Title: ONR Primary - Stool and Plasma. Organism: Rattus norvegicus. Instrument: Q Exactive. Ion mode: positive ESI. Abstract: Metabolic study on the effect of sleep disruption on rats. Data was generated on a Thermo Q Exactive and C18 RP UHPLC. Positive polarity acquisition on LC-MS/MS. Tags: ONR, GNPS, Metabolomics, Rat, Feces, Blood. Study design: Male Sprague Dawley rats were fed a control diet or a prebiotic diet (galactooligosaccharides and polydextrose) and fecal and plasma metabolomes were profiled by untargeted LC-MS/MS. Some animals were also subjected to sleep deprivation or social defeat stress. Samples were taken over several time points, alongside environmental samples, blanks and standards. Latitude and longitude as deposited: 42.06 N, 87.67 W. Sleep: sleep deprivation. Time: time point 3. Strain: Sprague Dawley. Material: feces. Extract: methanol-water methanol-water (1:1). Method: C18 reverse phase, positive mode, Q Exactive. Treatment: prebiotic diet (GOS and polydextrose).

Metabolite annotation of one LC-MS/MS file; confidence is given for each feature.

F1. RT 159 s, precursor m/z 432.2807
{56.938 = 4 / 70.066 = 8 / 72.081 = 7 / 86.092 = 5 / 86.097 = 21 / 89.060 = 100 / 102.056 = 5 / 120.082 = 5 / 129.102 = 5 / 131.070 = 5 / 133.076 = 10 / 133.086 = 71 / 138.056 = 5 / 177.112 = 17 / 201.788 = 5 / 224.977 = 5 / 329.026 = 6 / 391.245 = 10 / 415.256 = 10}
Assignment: Ion formula C18H42NO10+; adduct and structure open. Class: Organooxygen compounds.
Peak assignments: 89.060 C4H9O2+; 131.070 C6H11O3+; 133.086 C6H13O3+; 177.112 C8H17O4+

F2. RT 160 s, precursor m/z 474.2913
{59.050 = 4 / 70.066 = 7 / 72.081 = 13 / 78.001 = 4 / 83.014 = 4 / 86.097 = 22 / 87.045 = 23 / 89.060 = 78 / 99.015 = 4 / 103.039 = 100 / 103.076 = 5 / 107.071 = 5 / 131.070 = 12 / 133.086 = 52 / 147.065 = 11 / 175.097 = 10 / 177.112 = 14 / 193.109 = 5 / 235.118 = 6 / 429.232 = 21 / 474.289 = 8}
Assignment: Ion formula C20H44NO11+; adduct and structure open.
Peak assignments: 59.050 C3H7O+; 87.045 C4H7O2+; 89.060 C4H9O2+; 103.039 C4H7O3+; 103.076 C5H11O2+; 107.071 C4H11O3+; 131.070 C6H11O3+; 133.086 C6H13O3+; 147.065 C6H11O4+; 175.097 C8H15O4+; 177.112 C8H17O4+; 235.118 C10H19O6+; 474.289 C20H44NO11+ (precursor)

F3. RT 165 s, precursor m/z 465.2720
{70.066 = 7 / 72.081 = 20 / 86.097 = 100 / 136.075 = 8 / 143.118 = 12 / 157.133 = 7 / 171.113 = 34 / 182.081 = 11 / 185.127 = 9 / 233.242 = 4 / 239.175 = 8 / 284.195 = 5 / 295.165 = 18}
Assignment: C23H37N4O6+; most likely C23H36N4O6 as [M+H]+. No structure assigned. Class: Polypeptides.
Peak assignments: 70.066 C4H8N+; 72.081 C4H10N+; 86.097 C5H12N+; 136.075 C8H10NO+; 143.118 C7H15N2O+; 157.133 C8H17N2O+; 171.113 C8H15N2O2+; 182.081 C9H12NO3+; 239.175 C13H23N2O2+; 295.165 C15H23N2O4+

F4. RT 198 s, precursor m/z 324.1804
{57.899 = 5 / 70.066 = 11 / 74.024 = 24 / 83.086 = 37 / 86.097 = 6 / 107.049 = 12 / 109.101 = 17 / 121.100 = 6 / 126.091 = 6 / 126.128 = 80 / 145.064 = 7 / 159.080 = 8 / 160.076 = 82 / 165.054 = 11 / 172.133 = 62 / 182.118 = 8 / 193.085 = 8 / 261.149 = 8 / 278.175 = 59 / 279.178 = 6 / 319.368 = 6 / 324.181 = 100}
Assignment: C17H26NO5+; most likely C17H25NO5 as [M+H]+. No structure assigned. Class: Carboxylic acids and derivatives.
Peak assignments: 70.066 C4H8N+; 74.024 C2H4NO2+; 83.086 C6H11+; 86.097 C5H12N+; 107.049 C7H7O+; 109.101 C8H13+; 121.100 C9H13+; 126.091 C7H12NO+; 126.128 C8H16N+; 145.064 C10H9O+; 159.080 C11H11O+; 160.076 C10H10NO+; 165.054 C9H9O3+; 172.133 C9H18NO2+; 182.118 C10H16NO2+; 193.085 C11H13O3+; 261.149 C16H21O3+ (loss of CH5NO2); 278.175 C16H24NO3+ (loss of CH2O2); 324.181 C17H26NO5+ (precursor)

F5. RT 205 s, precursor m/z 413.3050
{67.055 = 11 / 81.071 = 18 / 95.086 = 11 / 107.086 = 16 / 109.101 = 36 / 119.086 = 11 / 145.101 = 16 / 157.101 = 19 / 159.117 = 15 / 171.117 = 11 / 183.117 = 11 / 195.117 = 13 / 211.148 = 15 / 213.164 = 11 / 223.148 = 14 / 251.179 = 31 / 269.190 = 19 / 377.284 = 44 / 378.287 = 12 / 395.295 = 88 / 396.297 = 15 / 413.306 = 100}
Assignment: Level 3: related to the [M+H-2H2O]+ ion of Anhydroscymnol, CC(CCC1OCC1CO)C1CCC2C3C(O)CC4CC(O)CCC4(C)C3CC(O)C12C, with -H2 (-2.0157 Da). Ion formula C27H41O3+. Treat the relationship as a lead only.
Peak assignments: 107.086 C8H11+; 109.101 C8H13+; 119.086 C9H11+; 145.101 C11H13+; 157.101 C12H13+; 159.117 C12H15+; 171.117 C13H15+; 183.117 C14H15+; 195.117 C15H15+; 211.148 C16H19+; 213.164 C16H21+; 223.148 C17H19+; 251.179 C19H23+; 269.190 C19H25O+; 377.284 C27H37O+ (loss of 2 H2O); 395.295 C27H39O2+ (loss of H2O); 413.306 C27H41O3+ (precursor)

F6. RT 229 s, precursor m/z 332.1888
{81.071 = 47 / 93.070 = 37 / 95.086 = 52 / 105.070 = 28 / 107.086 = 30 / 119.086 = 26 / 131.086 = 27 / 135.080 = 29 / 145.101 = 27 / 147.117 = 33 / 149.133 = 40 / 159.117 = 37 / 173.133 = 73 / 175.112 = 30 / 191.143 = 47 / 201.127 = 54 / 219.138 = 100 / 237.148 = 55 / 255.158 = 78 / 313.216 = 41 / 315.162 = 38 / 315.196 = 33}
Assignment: Ion formula C16H30NO4S+; adduct and structure open.
Peak assignments: 81.071 C6H9+; 93.070 C7H9+; 95.086 C7H11+; 105.070 C8H9+; 107.086 C8H11+; 119.086 C9H11+; 131.086 C10H11+; 135.080 C9H11O+; 145.101 C11H13+; 147.117 C11H15+; 149.133 C11H17+; 159.117 C12H15+; 173.133 C13H17+; 175.112 C12H15O+; 191.143 C13H19O+; 201.127 C14H17O+; 219.138 C14H19O2+; 315.162 C16H27O4S+ (loss of NH3)

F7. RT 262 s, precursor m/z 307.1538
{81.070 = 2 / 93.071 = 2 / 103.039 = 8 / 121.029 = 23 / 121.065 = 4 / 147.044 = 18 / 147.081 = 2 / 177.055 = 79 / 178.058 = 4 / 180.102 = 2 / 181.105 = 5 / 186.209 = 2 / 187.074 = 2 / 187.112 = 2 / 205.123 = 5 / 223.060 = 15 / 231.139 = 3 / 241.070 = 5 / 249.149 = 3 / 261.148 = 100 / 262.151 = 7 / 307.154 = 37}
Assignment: Ion formula C17H23O5+; adduct and structure open.
Peak assignments: 103.039 C4H7O3+; 121.029 C7H5O2+; 147.044 C9H7O2+; 177.055 C10H9O3+; 205.123 C13H17O2+; 223.060 C11H11O5+ (loss of C6H12); 261.148 C16H21O3+ (loss of CH2O2); 307.154 C17H23O5+ (precursor)

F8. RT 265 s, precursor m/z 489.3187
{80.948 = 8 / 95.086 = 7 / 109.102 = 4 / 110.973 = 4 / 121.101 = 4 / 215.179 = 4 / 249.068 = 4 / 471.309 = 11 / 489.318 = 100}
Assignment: C27H46NaO6+; most likely C27H46O6 as [M+Na]+. No structure assigned.
Peak assignments: 95.086 C7H11+; 109.102 C8H13+; 121.101 C9H13+; 215.179 C16H23+; 471.309 C27H44NaO5+ (loss of H2O); 489.318 C27H46NaO6+ (precursor)

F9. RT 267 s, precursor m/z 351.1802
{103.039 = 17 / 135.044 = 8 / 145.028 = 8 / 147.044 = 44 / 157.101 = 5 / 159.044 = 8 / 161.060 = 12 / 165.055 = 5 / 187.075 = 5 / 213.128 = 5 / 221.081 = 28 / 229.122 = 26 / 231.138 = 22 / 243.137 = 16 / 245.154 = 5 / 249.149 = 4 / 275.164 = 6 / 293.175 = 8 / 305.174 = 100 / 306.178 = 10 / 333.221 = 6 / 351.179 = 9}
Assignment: Ion formula C19H27O6+; adduct and structure open.
Peak assignments: 103.039 C4H7O3+; 135.044 C8H7O2+; 145.028 C9H5O2+; 147.044 C9H7O2+; 157.101 C12H13+; 159.044 C10H7O2+; 161.060 C10H9O2+; 165.055 C9H9O3+; 187.075 C12H11O2+; 213.128 C15H17O+; 221.081 C12H13O4+; 229.122 C15H17O2+; 231.138 C15H19O2+; 245.154 C16H21O2+; 249.149 C15H21O3+; 275.164 C17H23O3+ (loss of C2H4O3); 293.175 C17H25O4+ (loss of C2H2O2); 305.174 C18H25O4+ (loss of CH2O2); 351.179 C19H27O6+ (precursor)

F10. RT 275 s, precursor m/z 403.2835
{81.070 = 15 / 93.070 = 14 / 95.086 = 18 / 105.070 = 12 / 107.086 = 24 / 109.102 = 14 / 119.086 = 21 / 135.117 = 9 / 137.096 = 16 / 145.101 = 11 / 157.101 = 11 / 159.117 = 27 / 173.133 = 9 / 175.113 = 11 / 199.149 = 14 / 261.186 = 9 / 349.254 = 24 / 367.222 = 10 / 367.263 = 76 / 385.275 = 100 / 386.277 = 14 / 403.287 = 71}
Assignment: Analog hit: Alfaxalone | CC(=O)C1CCC2C3CCC4CC(O)CCC4(C)C3C(=O)CC12C | [M+H]+ | delta +70.0419 | +C4H6O. Ion C25H39O4+, neutral C25H38O4. The link is tentative.
Peak assignments: 81.070 C6H9+; 93.070 C7H9+; 95.086 C7H11+; 105.070 C8H9+; 107.086 C8H11+; 109.102 C8H13+; 119.086 C9H11+; 135.117 C10H15+; 137.096 C9H13O+; 145.101 C11H13+; 157.101 C12H13+; 159.117 C12H15+; 173.133 C13H17+; 175.113 C12H15O+; 199.149 C15H19+; 349.254 C25H33O+ (loss of 3 H2O); 367.263 C25H35O2+ (loss of 2 H2O); 385.275 C25H37O3+ (loss of H2O); 403.287 C25H39O4+ (precursor)

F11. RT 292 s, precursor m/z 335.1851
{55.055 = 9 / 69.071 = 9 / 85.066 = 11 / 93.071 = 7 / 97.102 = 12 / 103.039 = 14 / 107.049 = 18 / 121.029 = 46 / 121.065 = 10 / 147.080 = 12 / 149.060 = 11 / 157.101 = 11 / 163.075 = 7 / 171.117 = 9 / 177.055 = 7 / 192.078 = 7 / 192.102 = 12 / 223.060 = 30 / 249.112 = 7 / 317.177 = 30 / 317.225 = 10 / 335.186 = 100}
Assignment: Ion formula C19H27O5+; adduct and structure open.
Peak assignments: 55.055 C4H7+; 69.071 C5H9+; 85.066 C5H9O+; 93.071 C7H9+; 97.102 C7H13+; 103.039 C4H7O3+; 107.049 C7H7O+; 121.029 C7H5O2+; 121.065 C8H9O+; 147.080 C10H11O+; 149.060 C9H9O2+; 157.101 C12H13+; 163.075 C10H11O2+; 171.117 C13H15+; 177.055 C10H9O3+; 192.078 C11H12O3+•; 223.060 C11H11O5+; 249.112 C14H17O4+ (loss of C5H10O); 335.186 C19H27O5+ (precursor)

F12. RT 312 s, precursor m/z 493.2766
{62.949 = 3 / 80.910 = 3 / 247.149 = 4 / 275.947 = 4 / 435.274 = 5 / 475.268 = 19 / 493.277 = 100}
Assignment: Tentative composition C25H42NaO8+.
Peak assignments: 247.149 C19H19+; 475.268 C25H40NaO7+ (loss of H2O); 493.277 C25H42NaO8+ (precursor)

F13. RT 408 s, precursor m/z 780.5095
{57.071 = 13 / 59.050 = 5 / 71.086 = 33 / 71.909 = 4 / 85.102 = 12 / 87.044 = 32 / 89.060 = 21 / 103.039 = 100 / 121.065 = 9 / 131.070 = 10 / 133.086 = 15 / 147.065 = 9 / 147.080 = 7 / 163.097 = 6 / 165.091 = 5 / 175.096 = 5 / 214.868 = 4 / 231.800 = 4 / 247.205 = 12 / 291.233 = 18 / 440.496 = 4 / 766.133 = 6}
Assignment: C39H74NO14+; most likely C39H70O14 as [M+NH4]+. No structure assigned. Class: Phenol ethers.
Peak assignments: 57.071 C4H9+; 59.050 C3H7O+; 71.086 C5H11+; 85.102 C6H13+; 87.044 C4H7O2+; 89.060 C4H9O2+; 103.039 C4H7O3+; 121.065 C8H9O+; 131.070 C6H11O3+; 133.086 C6H13O3+; 147.065 C6H11O4+; 147.080 C10H11O+; 163.097 C7H15O4+; 165.091 C10H13O2+; 175.096 C8H15O4+; 291.233 C19H31O2+
Chance of each structure for C39H70O14 [M+NH4]+: CCCCCCCCCc1ccc(OCCOCCOCCOCCOCCOCCOCCOCCOCCOCCOCCOCC(=O)O)cc1 (0.43); CCC(C)CCC(CC)c1ccc(OCCOCCOCCOCCOCCOCCOCCOCCOCCOCCOCCOCC(=O)O)cc1 (0.06); not listed (0.51)

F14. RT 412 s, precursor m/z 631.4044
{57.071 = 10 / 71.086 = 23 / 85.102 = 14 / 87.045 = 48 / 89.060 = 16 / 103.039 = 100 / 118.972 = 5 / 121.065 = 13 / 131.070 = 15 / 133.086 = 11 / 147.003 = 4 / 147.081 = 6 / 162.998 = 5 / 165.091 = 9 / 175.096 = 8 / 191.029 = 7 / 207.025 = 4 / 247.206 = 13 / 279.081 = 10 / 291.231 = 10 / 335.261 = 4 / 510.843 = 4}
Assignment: C33H59O11+; most likely C33H58O11 as [M+H]+. No structure assigned.
Peak assignments: 57.071 C4H9+; 71.086 C5H11+; 85.102 C6H13+; 87.045 C4H7O2+; 89.060 C4H9O2+; 103.039 C4H7O3+; 121.065 C8H9O+; 131.070 C6H11O3+; 133.086 C6H13O3+; 147.081 C10H11O+; 165.091 C10H13O2+; 175.096 C8H15O4+; 247.206 C17H27O+
Chance of each structure for C33H58O11 [M+H]+: CCCCCCCCCc1ccc(OCCOCCOCCOCCOCCOCCOCCOCCOCC(=O)O)cc1 (in silico) (0.20); not listed (0.80)
